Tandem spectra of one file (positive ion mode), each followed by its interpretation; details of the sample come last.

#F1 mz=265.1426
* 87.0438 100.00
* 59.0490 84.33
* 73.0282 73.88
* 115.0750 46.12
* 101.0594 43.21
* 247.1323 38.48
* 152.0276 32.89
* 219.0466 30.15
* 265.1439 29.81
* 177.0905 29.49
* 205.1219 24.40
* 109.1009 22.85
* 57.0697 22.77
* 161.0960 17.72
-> Peaks explained: 87.0438 C4H7O2+, 59.0490 C3H7O+. Ion formula C15H21O4+; adduct and structure open. Confidence 1.00. Elutes at 7.9 min.

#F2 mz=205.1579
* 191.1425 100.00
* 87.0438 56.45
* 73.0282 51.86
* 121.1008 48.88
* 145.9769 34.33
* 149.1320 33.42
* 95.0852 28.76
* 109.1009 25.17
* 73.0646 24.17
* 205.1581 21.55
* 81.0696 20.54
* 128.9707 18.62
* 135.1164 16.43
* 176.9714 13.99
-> Fragment formulas: 191.1425 C13H19O+, 149.1320 C11H17+, 121.1008 C9H13+. Ion formula C14H21O+; adduct and structure open. Confidence 0.93. Elutes at 7.9 min.

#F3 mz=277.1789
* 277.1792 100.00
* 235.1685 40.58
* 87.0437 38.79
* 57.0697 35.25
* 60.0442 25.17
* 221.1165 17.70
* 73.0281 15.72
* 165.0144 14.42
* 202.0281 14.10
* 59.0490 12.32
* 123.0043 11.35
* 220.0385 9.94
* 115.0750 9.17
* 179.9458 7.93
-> Ion formula C17H25O3+; adduct and structure open. Confidence 0.99. Elutes at 7.9 min.

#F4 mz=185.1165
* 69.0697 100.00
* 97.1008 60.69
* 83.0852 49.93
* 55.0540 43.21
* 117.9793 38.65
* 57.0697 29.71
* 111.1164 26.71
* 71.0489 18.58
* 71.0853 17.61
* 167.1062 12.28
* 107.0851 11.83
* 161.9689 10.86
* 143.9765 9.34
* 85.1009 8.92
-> Ion C10H17O3+, likely [M+H]+ of C10H16O3; structure open. Confidence 0.94. Elutes at 8.0 min.

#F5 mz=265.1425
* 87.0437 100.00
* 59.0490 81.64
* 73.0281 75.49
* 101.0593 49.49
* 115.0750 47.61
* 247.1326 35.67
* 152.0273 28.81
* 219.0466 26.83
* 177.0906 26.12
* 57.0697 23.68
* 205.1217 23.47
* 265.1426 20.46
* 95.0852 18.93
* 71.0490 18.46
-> Assigned ions: 87.0437 C4H7O2+, 73.0281 C3H5O2+, 59.0490 C3H7O+. Ion formula C15H21O4+; adduct and structure open. Confidence 1.00. Elutes at 7.9 min.

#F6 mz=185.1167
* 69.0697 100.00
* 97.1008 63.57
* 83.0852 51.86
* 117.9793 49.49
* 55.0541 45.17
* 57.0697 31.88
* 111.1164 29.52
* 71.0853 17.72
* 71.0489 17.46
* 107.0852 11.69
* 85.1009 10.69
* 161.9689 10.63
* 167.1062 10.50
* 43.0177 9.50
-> Ion C10H17O3+, likely [M+H]+ of C10H16O3; structure open. Confidence 0.94. Elutes at 8.0 min.

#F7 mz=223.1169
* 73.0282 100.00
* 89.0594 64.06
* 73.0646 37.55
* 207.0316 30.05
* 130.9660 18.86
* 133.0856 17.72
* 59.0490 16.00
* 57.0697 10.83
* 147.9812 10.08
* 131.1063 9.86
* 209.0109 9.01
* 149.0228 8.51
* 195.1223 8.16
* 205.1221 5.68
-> Ion C9H19O6+, likely [M+H]+ of C9H18O6; structure open. Confidence 0.97. Elutes at 7.9 min.
Chance of each structure for C9H18O6 [M+H]+: 2-[2-[2-(2-hydroxyethoxy)ethoxy]ethoxy]ethyl formate, O=COCCOCCOCCOCCO: 0.50; not listed: 0.50

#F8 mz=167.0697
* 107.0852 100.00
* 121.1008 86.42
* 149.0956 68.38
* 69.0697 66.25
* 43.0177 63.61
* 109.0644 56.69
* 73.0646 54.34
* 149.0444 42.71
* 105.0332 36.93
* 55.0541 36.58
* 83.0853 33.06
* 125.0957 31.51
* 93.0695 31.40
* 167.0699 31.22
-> Ion C9H11O3+, likely [M+H]+ of C9H10O3; structure open. Confidence 0.98. Elutes at 8.0 min.

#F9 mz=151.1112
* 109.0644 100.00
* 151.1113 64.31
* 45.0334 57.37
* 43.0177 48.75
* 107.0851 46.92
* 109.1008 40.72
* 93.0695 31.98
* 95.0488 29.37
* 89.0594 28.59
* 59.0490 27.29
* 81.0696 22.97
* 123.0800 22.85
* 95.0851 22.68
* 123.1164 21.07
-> Ion formula C10H15O+; adduct and structure open. Confidence 1.00. Elutes at 8.1 min.

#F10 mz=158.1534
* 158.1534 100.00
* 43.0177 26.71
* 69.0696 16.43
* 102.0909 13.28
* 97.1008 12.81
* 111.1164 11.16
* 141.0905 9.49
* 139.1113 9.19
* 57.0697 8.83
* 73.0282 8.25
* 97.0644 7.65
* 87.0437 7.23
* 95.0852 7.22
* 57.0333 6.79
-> Peaks explained: 102.0909 C5H12NO+, 97.1008 C7H13+, 69.0696 C5H9+, 43.0177 C2H3O+. Ion C9H20NO+, likely [M+H]+ of C9H19NO; structure open. Confidence 0.98. Elutes at 8.1 min.

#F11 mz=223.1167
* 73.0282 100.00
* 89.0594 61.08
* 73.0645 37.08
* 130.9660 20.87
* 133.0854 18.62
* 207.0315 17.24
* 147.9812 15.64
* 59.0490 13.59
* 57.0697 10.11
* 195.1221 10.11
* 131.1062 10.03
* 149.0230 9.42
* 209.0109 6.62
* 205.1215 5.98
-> Ion C9H19O6+, likely [M+H]+ of C9H18O6; structure open. Confidence 0.97. Elutes at 8.0 min.
Chance of each structure for C9H18O6 [M+H]+: 2-[2-[2-(2-hydroxyethoxy)ethoxy]ethoxy]ethyl formate, O=COCCOCCOCCOCCO: 0.50; not listed: 0.50

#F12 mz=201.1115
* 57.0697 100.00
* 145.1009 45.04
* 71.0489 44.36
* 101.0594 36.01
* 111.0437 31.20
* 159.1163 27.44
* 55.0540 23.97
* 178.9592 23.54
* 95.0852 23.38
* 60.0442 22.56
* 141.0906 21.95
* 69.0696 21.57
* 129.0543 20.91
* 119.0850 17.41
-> Ion formula C10H17O4+; adduct and structure open. Confidence 0.99. Elutes at 7.9 min.

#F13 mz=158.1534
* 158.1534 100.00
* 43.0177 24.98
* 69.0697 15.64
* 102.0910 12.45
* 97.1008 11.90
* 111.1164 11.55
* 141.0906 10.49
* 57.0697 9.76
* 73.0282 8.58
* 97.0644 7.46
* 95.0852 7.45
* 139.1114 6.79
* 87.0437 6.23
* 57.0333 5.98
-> Assigned ions: 102.0910 C5H12NO+, 69.0697 C5H9+, 43.0177 C2H3O+. Ion C9H20NO+, likely [M+H]+ of C9H19NO; structure open. Confidence 0.98. Elutes at 8.1 min.

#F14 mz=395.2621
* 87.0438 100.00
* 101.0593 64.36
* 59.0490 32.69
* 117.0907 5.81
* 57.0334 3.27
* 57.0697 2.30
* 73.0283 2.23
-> Main product ions: 101.0593 C5H9O2+, 87.0438 C4H7O2+, 59.0490 C3H7O+. Ion C19H39O8+, likely [M+H]+ of C19H38O8; structure open. Confidence 0.75. Elutes at 8.0 min.

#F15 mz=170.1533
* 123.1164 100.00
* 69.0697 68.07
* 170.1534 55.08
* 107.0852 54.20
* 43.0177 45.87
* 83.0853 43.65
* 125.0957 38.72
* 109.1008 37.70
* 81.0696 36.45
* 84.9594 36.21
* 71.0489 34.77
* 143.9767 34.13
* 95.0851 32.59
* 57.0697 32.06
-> Assigned ions: 123.1164 C9H15+, 107.0852 C8H11+, 69.0697 C5H9+. Ion C10H20NO+, likely [M+NH4]+ of C10H16O; structure open. Confidence 0.95. Elutes at 7.9 min.

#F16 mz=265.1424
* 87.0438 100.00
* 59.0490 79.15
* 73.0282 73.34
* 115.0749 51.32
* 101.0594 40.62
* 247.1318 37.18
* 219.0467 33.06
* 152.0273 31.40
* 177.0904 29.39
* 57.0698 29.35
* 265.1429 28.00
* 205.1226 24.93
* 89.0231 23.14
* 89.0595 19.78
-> Fragment formulas: 115.0749 C6H11O2+, 87.0438 C4H7O2+, 73.0282 C3H5O2+, 59.0490 C3H7O+. Ion formula C15H21O4+; adduct and structure open. Confidence 1.00. Elutes at 8.0 min.

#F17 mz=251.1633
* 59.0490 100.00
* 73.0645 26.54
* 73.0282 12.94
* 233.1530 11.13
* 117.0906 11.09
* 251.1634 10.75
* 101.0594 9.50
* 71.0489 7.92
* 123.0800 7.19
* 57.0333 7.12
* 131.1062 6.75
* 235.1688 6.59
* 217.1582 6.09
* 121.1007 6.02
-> Ion formula C15H23O3+; adduct and structure open. Confidence 1.00. Elutes at 8.0 min.

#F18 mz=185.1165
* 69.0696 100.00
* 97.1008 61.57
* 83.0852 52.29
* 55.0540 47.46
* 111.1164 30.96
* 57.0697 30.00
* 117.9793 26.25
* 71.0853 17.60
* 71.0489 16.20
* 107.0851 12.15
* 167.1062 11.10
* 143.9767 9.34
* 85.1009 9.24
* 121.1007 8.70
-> Fragment formulas: 97.1008 C7H13+, 83.0852 C6H11+, 69.0696 C5H9+. Ion C10H17O3+, likely [M+H]+ of C10H16O3; structure open. Confidence 0.95. Elutes at 8.0 min.

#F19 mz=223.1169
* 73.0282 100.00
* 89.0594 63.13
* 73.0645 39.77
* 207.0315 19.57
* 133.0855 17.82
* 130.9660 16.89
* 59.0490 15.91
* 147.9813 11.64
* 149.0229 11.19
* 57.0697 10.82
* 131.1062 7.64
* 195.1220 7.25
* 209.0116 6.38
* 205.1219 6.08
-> Ion C9H19O6+, likely [M+H]+ of C9H18O6; structure open. Confidence 0.97. Elutes at 7.9 min.
Chance of each structure for C9H18O6 [M+H]+: 2-[2-[2-(2-hydroxyethoxy)ethoxy]ethoxy]ethyl formate, O=COCCOCCOCCOCCO: 0.50; not listed: 0.50

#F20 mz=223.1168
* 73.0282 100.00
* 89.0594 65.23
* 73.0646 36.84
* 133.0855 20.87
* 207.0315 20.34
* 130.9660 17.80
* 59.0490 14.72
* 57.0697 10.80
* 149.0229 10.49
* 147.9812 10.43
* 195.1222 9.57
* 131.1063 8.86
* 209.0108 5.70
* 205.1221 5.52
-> Ion C9H19O6+, likely [M+H]+ of C9H18O6; structure open. Confidence 0.97. Elutes at 7.9 min.
Chance of each structure for C9H18O6 [M+H]+: 2-[2-[2-(2-hydroxyethoxy)ethoxy]ethoxy]ethyl formate, O=COCCOCCOCCOCCO: 0.50; not listed: 0.50

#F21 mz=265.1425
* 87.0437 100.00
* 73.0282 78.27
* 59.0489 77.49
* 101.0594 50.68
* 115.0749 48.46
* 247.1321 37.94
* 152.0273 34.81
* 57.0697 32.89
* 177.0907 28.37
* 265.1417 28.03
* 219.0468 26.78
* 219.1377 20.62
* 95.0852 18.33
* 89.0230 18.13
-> Ion formula C15H21O4+; adduct and structure open. Confidence 1.00. Elutes at 8.0 min.

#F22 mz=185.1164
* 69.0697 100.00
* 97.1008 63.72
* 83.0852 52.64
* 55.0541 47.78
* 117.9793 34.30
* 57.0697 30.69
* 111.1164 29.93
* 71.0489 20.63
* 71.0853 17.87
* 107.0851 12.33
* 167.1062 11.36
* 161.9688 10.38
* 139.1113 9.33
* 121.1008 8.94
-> Ion C10H17O3+, likely [M+H]+ of C10H16O3; structure open. Confidence 0.95. Elutes at 8.0 min.

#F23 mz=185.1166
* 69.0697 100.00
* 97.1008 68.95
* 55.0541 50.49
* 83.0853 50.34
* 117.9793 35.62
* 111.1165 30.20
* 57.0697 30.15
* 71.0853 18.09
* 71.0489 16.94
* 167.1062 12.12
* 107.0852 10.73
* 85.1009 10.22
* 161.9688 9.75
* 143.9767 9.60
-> Main product ions: 97.1008 C7H13+, 83.0853 C6H11+, 69.0697 C5H9+, 55.0541 C4H7+. Ion C10H17O3+, likely [M+H]+ of C10H16O3; structure open. Confidence 0.95. Elutes at 8.0 min.

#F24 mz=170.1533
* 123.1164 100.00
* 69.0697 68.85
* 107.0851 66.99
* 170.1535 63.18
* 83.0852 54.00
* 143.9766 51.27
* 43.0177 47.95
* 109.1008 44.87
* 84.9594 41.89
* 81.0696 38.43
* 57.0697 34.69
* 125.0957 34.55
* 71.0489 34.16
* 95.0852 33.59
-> Peaks explained: 123.1164 C9H15+, 69.0697 C5H9+. Ion C10H20NO+, likely [M+NH4]+ of C10H16O; structure open. Confidence 0.94. Elutes at 8.0 min.

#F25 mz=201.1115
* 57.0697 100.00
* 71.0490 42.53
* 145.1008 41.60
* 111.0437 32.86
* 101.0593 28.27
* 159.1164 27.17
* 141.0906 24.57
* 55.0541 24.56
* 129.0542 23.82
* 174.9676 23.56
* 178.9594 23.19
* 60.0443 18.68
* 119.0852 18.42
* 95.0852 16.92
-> Fragment formulas: 111.0437 C6H7O2+, 71.0490 C4H7O+, 57.0697 C4H9+. Ion formula C10H17O4+; adduct and structure open. Confidence 0.99. Elutes at 7.9 min.

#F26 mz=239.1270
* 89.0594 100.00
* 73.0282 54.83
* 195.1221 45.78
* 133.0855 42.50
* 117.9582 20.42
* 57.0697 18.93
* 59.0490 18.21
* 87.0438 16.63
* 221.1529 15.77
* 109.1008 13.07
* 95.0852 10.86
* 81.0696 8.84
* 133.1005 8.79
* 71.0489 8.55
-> Ion C13H19O4+, likely [M+H]+ of C13H18O4; structure open. Confidence 0.95. Elutes at 8.0 min.

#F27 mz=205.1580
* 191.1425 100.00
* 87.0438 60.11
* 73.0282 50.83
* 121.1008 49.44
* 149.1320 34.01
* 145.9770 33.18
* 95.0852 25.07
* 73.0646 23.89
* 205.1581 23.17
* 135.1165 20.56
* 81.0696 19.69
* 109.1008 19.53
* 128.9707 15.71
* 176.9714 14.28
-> Assigned ions: 191.1425 C13H19O+, 149.1320 C11H17+, 135.1165 C10H15+, 121.1008 C9H13+, 95.0852 C7H11+, 73.0646 C4H9O+. Ion formula C14H21O+; adduct and structure open. Confidence 0.93. Elutes at 7.9 min.

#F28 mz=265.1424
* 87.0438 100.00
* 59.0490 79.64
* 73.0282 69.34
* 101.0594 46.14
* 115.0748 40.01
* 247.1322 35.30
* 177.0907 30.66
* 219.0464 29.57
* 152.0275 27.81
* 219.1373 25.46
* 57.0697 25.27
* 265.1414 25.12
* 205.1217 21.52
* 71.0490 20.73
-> Ion formula C15H21O4+; adduct and structure open. Confidence 1.00. Elutes at 7.9 min.

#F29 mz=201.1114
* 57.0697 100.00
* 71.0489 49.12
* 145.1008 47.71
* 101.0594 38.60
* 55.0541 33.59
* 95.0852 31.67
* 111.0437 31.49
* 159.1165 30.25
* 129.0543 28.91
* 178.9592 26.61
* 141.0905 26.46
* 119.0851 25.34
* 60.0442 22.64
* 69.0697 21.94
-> Ion formula C10H17O4+; adduct and structure open. Confidence 0.99. Elutes at 7.9 min.

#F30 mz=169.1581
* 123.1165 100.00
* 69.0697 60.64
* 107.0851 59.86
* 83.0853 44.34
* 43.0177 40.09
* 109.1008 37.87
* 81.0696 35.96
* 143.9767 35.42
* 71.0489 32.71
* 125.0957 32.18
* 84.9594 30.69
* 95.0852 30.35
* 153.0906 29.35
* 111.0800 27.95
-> Peaks explained: 123.1165 C9H15+, 109.1008 C8H13+, 107.0851 C8H11+, 83.0853 C6H11+, 69.0697 C5H9+, 43.0177 C2H3O+. Ion C11H21O+, likely [M+H]+ of C11H20O; structure open. Confidence 0.99. Elutes at 7.9 min.

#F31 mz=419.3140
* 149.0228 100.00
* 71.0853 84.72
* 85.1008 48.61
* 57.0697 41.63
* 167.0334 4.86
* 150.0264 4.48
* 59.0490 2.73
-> Fragment formulas: 149.0228 C8H5O3+, 85.1008 C6H13+, 71.0853 C5H11+. Precursor ion composition C26H43O4+; no structure assigned. Elutes at 8.1 min.

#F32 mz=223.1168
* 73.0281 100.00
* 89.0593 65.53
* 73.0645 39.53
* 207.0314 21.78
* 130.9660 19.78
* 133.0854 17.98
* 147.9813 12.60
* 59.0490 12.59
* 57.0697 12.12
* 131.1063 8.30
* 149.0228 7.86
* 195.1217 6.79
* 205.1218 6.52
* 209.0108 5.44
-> Ion C9H19O6+, likely [M+H]+ of C9H18O6; structure open. Confidence 0.97. Elutes at 8.0 min.
Chance of each structure for C9H18O6 [M+H]+: 2-[2-[2-(2-hydroxyethoxy)ethoxy]ethoxy]ethyl formate, O=COCCOCCOCCOCCO: 0.50; not listed: 0.50

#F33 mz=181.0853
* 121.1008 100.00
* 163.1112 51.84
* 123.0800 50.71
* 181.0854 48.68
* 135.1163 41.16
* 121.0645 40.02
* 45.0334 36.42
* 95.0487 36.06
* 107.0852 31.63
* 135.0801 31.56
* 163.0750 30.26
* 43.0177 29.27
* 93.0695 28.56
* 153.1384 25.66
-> Ion C10H13O3+, likely [M+H]+ of C10H12O3; structure open. Confidence 0.97. Elutes at 7.9 min.

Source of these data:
Source: Archangium primigenium
Instrument: Orbitrap Fusion
Sample metadata: method: Orbitrap Fusion
Study: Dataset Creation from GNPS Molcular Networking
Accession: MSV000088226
